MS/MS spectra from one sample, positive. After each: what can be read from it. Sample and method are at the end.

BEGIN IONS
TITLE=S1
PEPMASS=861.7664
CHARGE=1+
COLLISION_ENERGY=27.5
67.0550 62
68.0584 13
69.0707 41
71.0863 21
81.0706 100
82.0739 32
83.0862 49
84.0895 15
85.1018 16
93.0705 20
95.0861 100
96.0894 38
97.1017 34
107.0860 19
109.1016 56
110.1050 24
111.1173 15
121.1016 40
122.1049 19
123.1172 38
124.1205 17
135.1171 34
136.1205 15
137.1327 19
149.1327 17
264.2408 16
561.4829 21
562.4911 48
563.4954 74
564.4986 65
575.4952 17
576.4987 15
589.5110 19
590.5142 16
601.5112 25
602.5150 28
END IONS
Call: Ion formula C53H101N2O6+; adduct and structure open. Another ion of the same compound would help confirm this. It comes off at 1144 s.
Annotated peaks: m/z 67.0550 C5H7+; m/z 69.0707 C5H9+; m/z 71.0863 C5H11+; m/z 81.0706 C6H9+; m/z 83.0862 C6H11+; m/z 85.1018 C6H13+; m/z 93.0705 C7H9+; m/z 95.0861 C7H11+; m/z 97.1017 C7H13+; m/z 107.0860 C8H11+; m/z 109.1016 C8H13+; m/z 111.1173 C8H15+; m/z 137.1327 C10H17+; m/z 563.4954 C35H65NO4+•; m/z 575.4952 C36H65NO4+•; m/z 589.5110 C37H67NO4+•; m/z 601.5112 C38H67NO4+•

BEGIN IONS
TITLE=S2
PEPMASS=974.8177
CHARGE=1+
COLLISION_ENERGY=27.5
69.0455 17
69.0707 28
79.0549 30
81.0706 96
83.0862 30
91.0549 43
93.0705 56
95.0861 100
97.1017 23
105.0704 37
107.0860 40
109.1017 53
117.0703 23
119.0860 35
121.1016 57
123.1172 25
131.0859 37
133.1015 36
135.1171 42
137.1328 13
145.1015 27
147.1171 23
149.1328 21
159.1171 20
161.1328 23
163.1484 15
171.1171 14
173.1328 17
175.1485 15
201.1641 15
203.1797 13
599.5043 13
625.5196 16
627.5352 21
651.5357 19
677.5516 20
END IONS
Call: Best ion formula, uncertain: C63H108NO6+. It comes off at 1157 s.
Annotated peaks: m/z 69.0707 C5H9+; m/z 79.0549 C6H7+; m/z 81.0706 C6H9+; m/z 83.0862 C6H11+; m/z 91.0549 C7H7+; m/z 93.0705 C7H9+; m/z 95.0861 C7H11+; m/z 97.1017 C7H13+; m/z 105.0704 C8H9+; m/z 107.0860 C8H11+; m/z 109.1017 C8H13+; m/z 117.0703 C9H9+; m/z 119.0860 C9H11+; m/z 131.0859 C10H11+; m/z 133.1015 C10H13+; m/z 137.1328 C10H17+; m/z 145.1015 C11H13+; m/z 147.1171 C11H15+; m/z 159.1171 C12H15+; m/z 161.1328 C12H17+; m/z 163.1484 C12H19+; m/z 171.1171 C13H15+; m/z 173.1328 C13H17+; m/z 175.1485 C13H19+; m/z 201.1641 C15H21+; m/z 203.1797 C15H23+; m/z 599.5043 C39H67O4+; m/z 651.5357 C43H71O4+; m/z 677.5516 C45H73O4+

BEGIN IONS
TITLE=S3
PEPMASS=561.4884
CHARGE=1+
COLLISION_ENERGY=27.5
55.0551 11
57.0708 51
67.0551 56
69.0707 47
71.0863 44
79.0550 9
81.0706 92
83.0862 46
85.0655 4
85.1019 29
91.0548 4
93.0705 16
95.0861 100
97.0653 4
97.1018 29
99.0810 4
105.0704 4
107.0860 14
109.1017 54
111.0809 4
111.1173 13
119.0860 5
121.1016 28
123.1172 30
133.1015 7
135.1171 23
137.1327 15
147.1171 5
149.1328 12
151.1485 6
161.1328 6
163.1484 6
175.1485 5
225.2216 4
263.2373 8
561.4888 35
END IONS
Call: Ion formula C36H65O4+; adduct and structure open. It comes off at 1206 s.
Annotated peaks: m/z 55.0551 C4H7+; m/z 57.0708 C4H9+; m/z 67.0551 C5H7+; m/z 69.0707 C5H9+; m/z 71.0863 C5H11+; m/z 79.0550 C6H7+; m/z 81.0706 C6H9+; m/z 83.0862 C6H11+; m/z 85.1019 C6H13+; m/z 91.0548 C7H7+; m/z 93.0705 C7H9+; m/z 95.0861 C7H11+; m/z 97.1018 C7H13+; m/z 99.0810 C6H11O+; m/z 107.0860 C8H11+; m/z 109.1017 C8H13+; m/z 111.1173 C8H15+; m/z 119.0860 C9H11+; m/z 133.1015 C10H13+; m/z 137.1327 C10H17+; m/z 147.1171 C11H15+; m/z 151.1485 C11H19+; m/z 161.1328 C12H17+; m/z 163.1484 C12H19+; m/z 175.1485 C13H19+; m/z 263.2373 C18H31O+; m/z 561.4888 C36H65O4+ (precursor)

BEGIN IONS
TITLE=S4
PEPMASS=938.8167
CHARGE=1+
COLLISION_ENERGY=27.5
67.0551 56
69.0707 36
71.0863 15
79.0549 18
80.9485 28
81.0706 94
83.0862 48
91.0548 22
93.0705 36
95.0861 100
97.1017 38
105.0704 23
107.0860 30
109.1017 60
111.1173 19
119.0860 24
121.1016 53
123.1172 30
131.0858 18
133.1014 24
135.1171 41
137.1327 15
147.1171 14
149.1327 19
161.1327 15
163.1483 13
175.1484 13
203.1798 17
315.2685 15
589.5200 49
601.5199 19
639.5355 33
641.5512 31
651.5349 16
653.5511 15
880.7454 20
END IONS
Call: Ion formula C60H108NO6+; adduct and structure open. It comes off at 1218 s.
Annotated peaks: m/z 67.0551 C5H7+; m/z 69.0707 C5H9+; m/z 71.0863 C5H11+; m/z 79.0549 C6H7+; m/z 81.0706 C6H9+; m/z 83.0862 C6H11+; m/z 91.0548 C7H7+; m/z 93.0705 C7H9+; m/z 95.0861 C7H11+; m/z 97.1017 C7H13+; m/z 105.0704 C8H9+; m/z 107.0860 C8H11+; m/z 109.1017 C8H13+; m/z 111.1173 C8H15+; m/z 119.0860 C9H11+; m/z 131.0858 C10H11+; m/z 133.1014 C10H13+; m/z 137.1327 C10H17+; m/z 147.1171 C11H15+; m/z 161.1327 C12H17+; m/z 163.1483 C12H19+; m/z 175.1484 C13H19+; m/z 203.1798 C15H23+; m/z 589.5200 C38H69O4+; m/z 601.5199 C39H69O4+; m/z 639.5355 C42H71O4+; m/z 641.5512 C42H73O4+; m/z 880.7454 C56H98NO6+

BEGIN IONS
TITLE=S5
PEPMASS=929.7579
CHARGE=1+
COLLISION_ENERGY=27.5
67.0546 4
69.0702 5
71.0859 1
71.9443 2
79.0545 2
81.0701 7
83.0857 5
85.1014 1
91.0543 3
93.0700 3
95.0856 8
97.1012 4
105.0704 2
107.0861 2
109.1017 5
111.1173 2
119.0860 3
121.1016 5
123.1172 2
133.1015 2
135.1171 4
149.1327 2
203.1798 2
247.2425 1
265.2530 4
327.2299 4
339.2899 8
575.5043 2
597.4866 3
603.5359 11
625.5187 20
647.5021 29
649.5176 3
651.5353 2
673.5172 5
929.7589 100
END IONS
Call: C59H102NaO6+; most likely C59H102O6 as [M+Na]+. No structure assigned. It comes off at 1209 s.
Annotated peaks: m/z 67.0546 C5H7+; m/z 69.0702 C5H9+; m/z 71.0859 C5H11+; m/z 79.0545 C6H7+; m/z 81.0701 C6H9+; m/z 83.0857 C6H11+; m/z 85.1014 C6H13+; m/z 91.0543 C7H7+; m/z 93.0700 C7H9+; m/z 95.0856 C7H11+; m/z 97.1012 C7H13+; m/z 105.0704 C8H9+; m/z 107.0861 C8H11+; m/z 109.1017 C8H13+; m/z 111.1173 C8H15+; m/z 119.0860 C9H11+; m/z 133.1015 C10H13+; m/z 203.1798 C15H23+; m/z 247.2425 C18H31+; m/z 265.2530 C18H33O+; m/z 327.2299 C20H32NaO2+; m/z 339.2899 C21H39O3+; m/z 597.4866 C37H66NaO4+; m/z 625.5187 C39H70NaO4+; m/z 647.5021 C41H68NaO4+; m/z 649.5176 C41H70NaO4+; m/z 651.5353 C41H72NaO4+; m/z 929.7589 C59H102NaO6+ (precursor)

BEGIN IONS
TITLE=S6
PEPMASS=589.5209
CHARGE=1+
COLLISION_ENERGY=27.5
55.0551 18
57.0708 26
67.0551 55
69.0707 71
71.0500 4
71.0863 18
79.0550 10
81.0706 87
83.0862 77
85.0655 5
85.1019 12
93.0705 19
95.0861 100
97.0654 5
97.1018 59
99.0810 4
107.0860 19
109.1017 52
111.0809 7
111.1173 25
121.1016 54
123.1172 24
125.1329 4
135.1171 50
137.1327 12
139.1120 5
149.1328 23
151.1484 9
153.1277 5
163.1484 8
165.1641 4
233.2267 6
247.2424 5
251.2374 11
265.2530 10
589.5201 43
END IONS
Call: Ion formula C38H69O4+; adduct and structure open. Class: Glycerolipids. It comes off at 1266 s.
Annotated peaks: m/z 55.0551 C4H7+; m/z 57.0708 C4H9+; m/z 67.0551 C5H7+; m/z 69.0707 C5H9+; m/z 71.0500 C4H7O+; m/z 71.0863 C5H11+; m/z 79.0550 C6H7+; m/z 81.0706 C6H9+; m/z 83.0862 C6H11+; m/z 85.0655 C5H9O+; m/z 85.1019 C6H13+; m/z 93.0705 C7H9+; m/z 95.0861 C7H11+; m/z 97.0654 C6H9O+; m/z 97.1018 C7H13+; m/z 99.0810 C6H11O+; m/z 107.0860 C8H11+; m/z 109.1017 C8H13+; m/z 111.0809 C7H11O+; m/z 111.1173 C8H15+; m/z 125.1329 C9H17+; m/z 137.1327 C10H17+; m/z 139.1120 C9H15O+; m/z 151.1484 C11H19+; m/z 153.1277 C10H17O+; m/z 163.1484 C12H19+; m/z 165.1641 C12H21+; m/z 233.2267 C17H29+; m/z 247.2424 C18H31+; m/z 251.2374 C17H31O+; m/z 265.2530 C18H33O+; m/z 589.5201 C38H69O4+ (precursor)

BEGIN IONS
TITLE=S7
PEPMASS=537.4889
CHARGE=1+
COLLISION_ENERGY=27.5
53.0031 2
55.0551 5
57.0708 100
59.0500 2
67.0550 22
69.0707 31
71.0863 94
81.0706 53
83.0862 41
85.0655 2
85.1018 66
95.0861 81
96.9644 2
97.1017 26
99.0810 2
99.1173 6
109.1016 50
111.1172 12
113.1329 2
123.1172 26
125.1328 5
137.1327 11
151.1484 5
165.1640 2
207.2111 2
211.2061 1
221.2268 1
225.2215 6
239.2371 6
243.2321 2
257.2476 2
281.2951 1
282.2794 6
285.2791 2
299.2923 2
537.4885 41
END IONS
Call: Ion formula C34H65O4+; adduct and structure open. It comes off at 1273 s.
Annotated peaks: m/z 55.0551 C4H7+; m/z 57.0708 C4H9+; m/z 67.0550 C5H7+; m/z 69.0707 C5H9+; m/z 71.0863 C5H11+; m/z 81.0706 C6H9+; m/z 83.0862 C6H11+; m/z 85.1018 C6H13+; m/z 95.0861 C7H11+; m/z 97.1017 C7H13+; m/z 99.1173 C7H15+; m/z 109.1016 C8H13+; m/z 111.1172 C8H15+; m/z 125.1328 C9H17+; m/z 137.1327 C10H17+; m/z 151.1484 C11H19+; m/z 225.2215 C15H29O+; m/z 537.4885 C34H65O4+ (precursor)

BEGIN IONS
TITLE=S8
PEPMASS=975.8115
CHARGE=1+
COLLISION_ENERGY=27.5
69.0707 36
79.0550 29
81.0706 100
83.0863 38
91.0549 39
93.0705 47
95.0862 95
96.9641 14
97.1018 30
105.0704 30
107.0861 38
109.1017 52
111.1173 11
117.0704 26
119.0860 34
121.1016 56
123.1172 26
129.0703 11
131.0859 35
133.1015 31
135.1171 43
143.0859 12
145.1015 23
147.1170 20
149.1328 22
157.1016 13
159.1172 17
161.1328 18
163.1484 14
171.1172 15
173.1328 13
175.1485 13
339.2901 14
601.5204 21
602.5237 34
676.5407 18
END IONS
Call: Best formula C62H103NO6 as [M+NH4]+; not identified further. It comes off at 1167 s.
Annotated peaks: m/z 69.0707 C5H9+; m/z 79.0550 C6H7+; m/z 81.0706 C6H9+; m/z 83.0863 C6H11+; m/z 91.0549 C7H7+; m/z 93.0705 C7H9+; m/z 95.0862 C7H11+; m/z 97.1018 C7H13+; m/z 105.0704 C8H9+; m/z 107.0861 C8H11+; m/z 109.1017 C8H13+; m/z 111.1173 C8H15+; m/z 117.0704 C9H9+; m/z 119.0860 C9H11+; m/z 129.0703 C10H9+; m/z 131.0859 C10H11+; m/z 133.1015 C10H13+; m/z 143.0859 C11H11+; m/z 145.1015 C11H13+; m/z 147.1170 C11H15+; m/z 157.1016 C12H13+; m/z 159.1172 C12H15+; m/z 161.1328 C12H17+; m/z 163.1484 C12H19+; m/z 171.1172 C13H15+; m/z 173.1328 C13H17+; m/z 175.1485 C13H19+; m/z 339.2901 C21H39O3+; m/z 601.5204 C39H69O4+; m/z 676.5407 C40H72N2O6+•

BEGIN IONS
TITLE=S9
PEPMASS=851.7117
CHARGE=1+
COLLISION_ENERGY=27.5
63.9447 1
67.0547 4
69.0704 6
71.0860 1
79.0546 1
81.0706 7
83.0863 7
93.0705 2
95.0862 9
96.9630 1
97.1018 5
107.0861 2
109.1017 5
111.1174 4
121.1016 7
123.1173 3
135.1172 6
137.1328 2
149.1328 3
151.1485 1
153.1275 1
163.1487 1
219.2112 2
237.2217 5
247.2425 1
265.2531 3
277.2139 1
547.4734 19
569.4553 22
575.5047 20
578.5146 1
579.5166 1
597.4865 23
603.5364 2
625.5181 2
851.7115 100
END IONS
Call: C53H96NaO6+; most likely C53H96O6 as [M+Na]+. No structure assigned. Class: Glycerolipids. It comes off at 1159 s.
Annotated peaks: m/z 67.0547 C5H7+; m/z 69.0704 C5H9+; m/z 71.0860 C5H11+; m/z 81.0706 C6H9+; m/z 83.0863 C6H11+; m/z 93.0705 C7H9+; m/z 95.0862 C7H11+; m/z 97.1018 C7H13+; m/z 107.0861 C8H11+; m/z 109.1017 C8H13+; m/z 111.1174 C8H15+; m/z 137.1328 C10H17+; m/z 153.1275 C10H17O+; m/z 163.1487 C12H19+; m/z 219.2112 C16H27+; m/z 237.2217 C16H29O+; m/z 247.2425 C18H31+; m/z 265.2531 C18H33O+; m/z 569.4553 C35H62NaO4+; m/z 579.5166 C40H67O2+; m/z 597.4865 C37H66NaO4+; m/z 625.5181 C39H70NaO4+; m/z 851.7115 C53H96NaO6+ (precursor)

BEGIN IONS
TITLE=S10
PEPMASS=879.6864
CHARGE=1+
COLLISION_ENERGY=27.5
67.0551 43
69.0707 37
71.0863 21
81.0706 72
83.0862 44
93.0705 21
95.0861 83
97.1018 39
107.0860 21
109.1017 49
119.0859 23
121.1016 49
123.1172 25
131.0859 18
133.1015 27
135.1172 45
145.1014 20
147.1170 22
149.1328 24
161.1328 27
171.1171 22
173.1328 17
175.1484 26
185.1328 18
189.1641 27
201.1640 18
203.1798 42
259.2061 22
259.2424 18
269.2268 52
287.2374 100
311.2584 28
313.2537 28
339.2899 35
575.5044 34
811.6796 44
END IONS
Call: Best ion formula, uncertain: C54H96KO6+. It comes off at 1148 s.
Annotated peaks: m/z 67.0551 C5H7+; m/z 69.0707 C5H9+; m/z 71.0863 C5H11+; m/z 81.0706 C6H9+; m/z 83.0862 C6H11+; m/z 93.0705 C7H9+; m/z 95.0861 C7H11+; m/z 97.1018 C7H13+; m/z 107.0860 C8H11+; m/z 109.1017 C8H13+; m/z 119.0859 C9H11+; m/z 131.0859 C10H11+; m/z 133.1015 C10H13+; m/z 145.1014 C11H13+; m/z 147.1170 C11H15+; m/z 161.1328 C12H17+; m/z 171.1171 C13H15+; m/z 173.1328 C13H17+; m/z 175.1484 C13H19+; m/z 185.1328 C14H17+; m/z 189.1641 C14H21+; m/z 201.1640 C15H21+; m/z 203.1798 C15H23+; m/z 259.2061 C18H27O+; m/z 259.2424 C19H31+; m/z 269.2268 C20H29+; m/z 287.2374 C20H31O+; m/z 313.2537 C22H33O+; m/z 339.2899 C21H39O3+; m/z 575.5044 C37H67O4+

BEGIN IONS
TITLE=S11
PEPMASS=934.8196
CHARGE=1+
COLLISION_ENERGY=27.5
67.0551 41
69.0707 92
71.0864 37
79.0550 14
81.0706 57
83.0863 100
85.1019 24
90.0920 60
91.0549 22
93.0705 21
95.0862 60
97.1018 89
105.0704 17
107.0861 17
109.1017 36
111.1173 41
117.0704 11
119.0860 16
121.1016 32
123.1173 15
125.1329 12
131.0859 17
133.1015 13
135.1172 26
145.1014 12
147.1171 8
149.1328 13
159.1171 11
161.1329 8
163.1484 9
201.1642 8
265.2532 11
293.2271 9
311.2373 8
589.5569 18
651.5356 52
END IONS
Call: Ion formula C61H108NO5+; adduct and structure open. Another ion of the same compound would help confirm this. It comes off at 1270 s.
Annotated peaks: m/z 67.0551 C5H7+; m/z 69.0707 C5H9+; m/z 71.0864 C5H11+; m/z 79.0550 C6H7+; m/z 81.0706 C6H9+; m/z 83.0863 C6H11+; m/z 85.1019 C6H13+; m/z 90.0920 C4H12NO+; m/z 91.0549 C7H7+; m/z 93.0705 C7H9+; m/z 95.0862 C7H11+; m/z 97.1018 C7H13+; m/z 105.0704 C8H9+; m/z 107.0861 C8H11+; m/z 109.1017 C8H13+; m/z 111.1173 C8H15+; m/z 117.0704 C9H9+; m/z 119.0860 C9H11+; m/z 125.1329 C9H17+; m/z 131.0859 C10H11+; m/z 133.1015 C10H13+; m/z 145.1014 C11H13+; m/z 147.1171 C11H15+; m/z 159.1171 C12H15+; m/z 161.1329 C12H17+; m/z 163.1484 C12H19+; m/z 201.1642 C15H21+; m/z 265.2532 C18H33O+; m/z 293.2271 C22H29+; m/z 589.5569 C39H73O3+; m/z 651.5356 C43H71O4+

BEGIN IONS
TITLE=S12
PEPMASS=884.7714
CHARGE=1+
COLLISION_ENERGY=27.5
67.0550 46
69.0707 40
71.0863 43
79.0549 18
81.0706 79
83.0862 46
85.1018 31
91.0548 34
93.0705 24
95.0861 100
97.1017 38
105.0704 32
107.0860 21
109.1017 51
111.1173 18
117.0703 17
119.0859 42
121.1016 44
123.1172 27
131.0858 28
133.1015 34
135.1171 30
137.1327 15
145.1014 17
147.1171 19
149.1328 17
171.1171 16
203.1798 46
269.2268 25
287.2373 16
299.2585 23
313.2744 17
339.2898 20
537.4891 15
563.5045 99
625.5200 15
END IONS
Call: Best ion formula, uncertain: C56H102NO6+. It comes off at 1191 s.
Annotated peaks: m/z 67.0550 C5H7+; m/z 69.0707 C5H9+; m/z 71.0863 C5H11+; m/z 79.0549 C6H7+; m/z 81.0706 C6H9+; m/z 83.0862 C6H11+; m/z 85.1018 C6H13+; m/z 91.0548 C7H7+; m/z 93.0705 C7H9+; m/z 95.0861 C7H11+; m/z 97.1017 C7H13+; m/z 105.0704 C8H9+; m/z 107.0860 C8H11+; m/z 109.1017 C8H13+; m/z 111.1173 C8H15+; m/z 117.0703 C9H9+; m/z 119.0859 C9H11+; m/z 131.0858 C10H11+; m/z 133.1015 C10H13+; m/z 137.1327 C10H17+; m/z 145.1014 C11H13+; m/z 147.1171 C11H15+; m/z 171.1171 C13H15+; m/z 203.1798 C15H23+; m/z 269.2268 C20H29+; m/z 299.2585 C18H35O3+; m/z 313.2744 C19H37O3+; m/z 339.2898 C21H39O3+; m/z 537.4891 C34H65O4+; m/z 563.5045 C36H67O4+; m/z 625.5200 C41H69O4+

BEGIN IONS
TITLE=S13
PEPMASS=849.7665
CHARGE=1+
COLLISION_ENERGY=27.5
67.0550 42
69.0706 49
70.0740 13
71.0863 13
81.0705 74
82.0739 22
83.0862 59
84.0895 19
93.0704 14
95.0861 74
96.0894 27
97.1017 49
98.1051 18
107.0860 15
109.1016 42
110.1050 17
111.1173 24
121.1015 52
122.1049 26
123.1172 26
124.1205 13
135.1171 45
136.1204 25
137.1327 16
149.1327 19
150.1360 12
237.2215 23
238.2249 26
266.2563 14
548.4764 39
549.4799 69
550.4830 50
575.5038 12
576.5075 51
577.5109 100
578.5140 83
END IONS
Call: Ion formula C52H101N2O6+; adduct and structure open. Another ion of the same compound would help confirm this. It comes off at 1152 s.
Annotated peaks: m/z 67.0550 C5H7+; m/z 69.0706 C5H9+; m/z 71.0863 C5H11+; m/z 81.0705 C6H9+; m/z 83.0862 C6H11+; m/z 93.0704 C7H9+; m/z 95.0861 C7H11+; m/z 97.1017 C7H13+; m/z 107.0860 C8H11+; m/z 109.1016 C8H13+; m/z 111.1173 C8H15+; m/z 137.1327 C10H17+; m/z 237.2215 C16H29O+; m/z 549.4799 C34H63NO4+•; m/z 575.5038 C32H67N2O6+; m/z 577.5109 C36H67NO4+•

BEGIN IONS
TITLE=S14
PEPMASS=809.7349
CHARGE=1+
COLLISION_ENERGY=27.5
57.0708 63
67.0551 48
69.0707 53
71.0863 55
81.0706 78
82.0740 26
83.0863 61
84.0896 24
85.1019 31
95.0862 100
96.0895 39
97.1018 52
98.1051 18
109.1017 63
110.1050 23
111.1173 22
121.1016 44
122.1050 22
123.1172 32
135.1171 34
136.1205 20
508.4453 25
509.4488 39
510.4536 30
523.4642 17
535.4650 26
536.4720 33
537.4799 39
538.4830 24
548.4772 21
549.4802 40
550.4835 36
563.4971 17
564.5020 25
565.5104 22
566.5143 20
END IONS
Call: Ion formula C49H97N2O6+; adduct and structure open. Another ion of the same compound would help confirm this. It comes off at 1143 s.
Annotated peaks: m/z 57.0708 C4H9+; m/z 67.0551 C5H7+; m/z 69.0707 C5H9+; m/z 71.0863 C5H11+; m/z 81.0706 C6H9+; m/z 83.0863 C6H11+; m/z 85.1019 C6H13+; m/z 95.0862 C7H11+; m/z 97.1018 C7H13+; m/z 109.1017 C8H13+; m/z 111.1173 C8H15+; m/z 510.4536 C31H60NO4+; m/z 564.5020 C35H66NO4+

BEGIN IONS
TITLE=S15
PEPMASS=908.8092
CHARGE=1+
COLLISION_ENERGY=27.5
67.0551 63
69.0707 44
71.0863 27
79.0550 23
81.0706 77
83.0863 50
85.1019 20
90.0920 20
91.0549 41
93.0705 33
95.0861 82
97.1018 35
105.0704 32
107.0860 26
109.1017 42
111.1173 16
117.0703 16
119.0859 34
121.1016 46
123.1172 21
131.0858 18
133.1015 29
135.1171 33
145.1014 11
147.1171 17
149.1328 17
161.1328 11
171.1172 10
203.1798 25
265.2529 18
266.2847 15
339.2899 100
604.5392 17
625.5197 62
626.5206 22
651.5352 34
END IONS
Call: Ion formula C59H106NO5+; adduct and structure open. Another ion of the same compound would help confirm this. It comes off at 1270 s.
Annotated peaks: m/z 67.0551 C5H7+; m/z 69.0707 C5H9+; m/z 71.0863 C5H11+; m/z 79.0550 C6H7+; m/z 81.0706 C6H9+; m/z 83.0863 C6H11+; m/z 85.1019 C6H13+; m/z 90.0920 C4H12NO+; m/z 91.0549 C7H7+; m/z 93.0705 C7H9+; m/z 95.0861 C7H11+; m/z 97.1018 C7H13+; m/z 105.0704 C8H9+; m/z 107.0860 C8H11+; m/z 109.1017 C8H13+; m/z 111.1173 C8H15+; m/z 117.0703 C9H9+; m/z 119.0859 C9H11+; m/z 131.0858 C10H11+; m/z 133.1015 C10H13+; m/z 145.1014 C11H13+; m/z 147.1171 C11H15+; m/z 161.1328 C12H17+; m/z 171.1172 C13H15+; m/z 203.1798 C15H23+; m/z 265.2529 C18H33O+; m/z 266.2847 C18H36N+; m/z 339.2899 C21H39O3+

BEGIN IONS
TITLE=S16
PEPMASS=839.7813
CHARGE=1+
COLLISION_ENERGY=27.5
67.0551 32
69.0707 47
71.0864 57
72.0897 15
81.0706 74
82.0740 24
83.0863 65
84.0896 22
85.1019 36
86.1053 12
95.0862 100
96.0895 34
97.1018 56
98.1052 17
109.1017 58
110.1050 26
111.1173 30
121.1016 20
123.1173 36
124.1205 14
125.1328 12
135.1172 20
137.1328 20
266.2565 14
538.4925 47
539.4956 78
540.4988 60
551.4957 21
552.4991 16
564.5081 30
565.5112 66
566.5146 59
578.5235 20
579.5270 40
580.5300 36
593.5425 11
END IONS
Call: Ion formula C51H103N2O6+; adduct and structure open. Another ion of the same compound would help confirm this. It comes off at 1262 s.
Annotated peaks: m/z 67.0551 C5H7+; m/z 69.0707 C5H9+; m/z 71.0864 C5H11+; m/z 81.0706 C6H9+; m/z 83.0863 C6H11+; m/z 85.1019 C6H13+; m/z 95.0862 C7H11+; m/z 97.1018 C7H13+; m/z 109.1017 C8H13+; m/z 111.1173 C8H15+; m/z 125.1328 C9H17+; m/z 137.1328 C10H17+

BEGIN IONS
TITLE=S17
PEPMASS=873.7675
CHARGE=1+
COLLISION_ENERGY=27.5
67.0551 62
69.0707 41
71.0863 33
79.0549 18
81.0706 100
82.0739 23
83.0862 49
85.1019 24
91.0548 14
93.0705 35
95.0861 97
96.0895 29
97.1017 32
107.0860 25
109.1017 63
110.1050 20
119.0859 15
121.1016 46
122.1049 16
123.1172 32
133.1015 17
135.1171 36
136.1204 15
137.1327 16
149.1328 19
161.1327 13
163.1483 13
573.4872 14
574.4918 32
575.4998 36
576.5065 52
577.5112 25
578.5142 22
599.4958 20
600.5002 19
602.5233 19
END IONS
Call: Ion formula C54H101N2O6+; adduct and structure open. Another ion of the same compound would help confirm this. It comes off at 1146 s.
Annotated peaks: m/z 67.0551 C5H7+; m/z 69.0707 C5H9+; m/z 71.0863 C5H11+; m/z 79.0549 C6H7+; m/z 81.0706 C6H9+; m/z 83.0862 C6H11+; m/z 85.1019 C6H13+; m/z 91.0548 C7H7+; m/z 93.0705 C7H9+; m/z 95.0861 C7H11+; m/z 97.1017 C7H13+; m/z 107.0860 C8H11+; m/z 109.1017 C8H13+; m/z 119.0859 C9H11+; m/z 133.1015 C10H13+; m/z 137.1327 C10H17+; m/z 161.1327 C12H17+; m/z 163.1483 C12H19+; m/z 573.4872 C32H65N2O6+; m/z 599.4958 C38H65NO4+•; m/z 600.5002 C38H66NO4+

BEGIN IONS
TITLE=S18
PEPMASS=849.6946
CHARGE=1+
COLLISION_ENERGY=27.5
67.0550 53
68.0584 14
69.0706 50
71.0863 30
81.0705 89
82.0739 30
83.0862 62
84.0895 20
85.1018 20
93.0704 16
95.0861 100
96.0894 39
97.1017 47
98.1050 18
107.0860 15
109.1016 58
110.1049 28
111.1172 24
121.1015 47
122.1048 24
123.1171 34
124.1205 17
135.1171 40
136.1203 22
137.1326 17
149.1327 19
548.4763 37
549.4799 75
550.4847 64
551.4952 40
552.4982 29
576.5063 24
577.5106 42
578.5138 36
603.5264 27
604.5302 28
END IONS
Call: Best ion formula, uncertain: C53H94NaO6+. It comes off at 1168 s.
Annotated peaks: m/z 67.0550 C5H7+; m/z 69.0706 C5H9+; m/z 71.0863 C5H11+; m/z 81.0705 C6H9+; m/z 83.0862 C6H11+; m/z 85.1018 C6H13+; m/z 93.0704 C7H9+; m/z 95.0861 C7H11+; m/z 97.1017 C7H13+; m/z 107.0860 C8H11+; m/z 109.1016 C8H13+; m/z 111.1172 C8H15+; m/z 137.1326 C10H17+

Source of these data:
Sample origin: Homo sapiens
Acquired on: Thermo Q Exactive Orbitrap
Preparation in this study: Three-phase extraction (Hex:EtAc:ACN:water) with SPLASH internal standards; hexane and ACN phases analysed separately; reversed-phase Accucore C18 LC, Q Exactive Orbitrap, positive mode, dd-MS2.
Extract: hexane phase (neutral lipids)
Clinical group: healthy
Material: adipose tissue
This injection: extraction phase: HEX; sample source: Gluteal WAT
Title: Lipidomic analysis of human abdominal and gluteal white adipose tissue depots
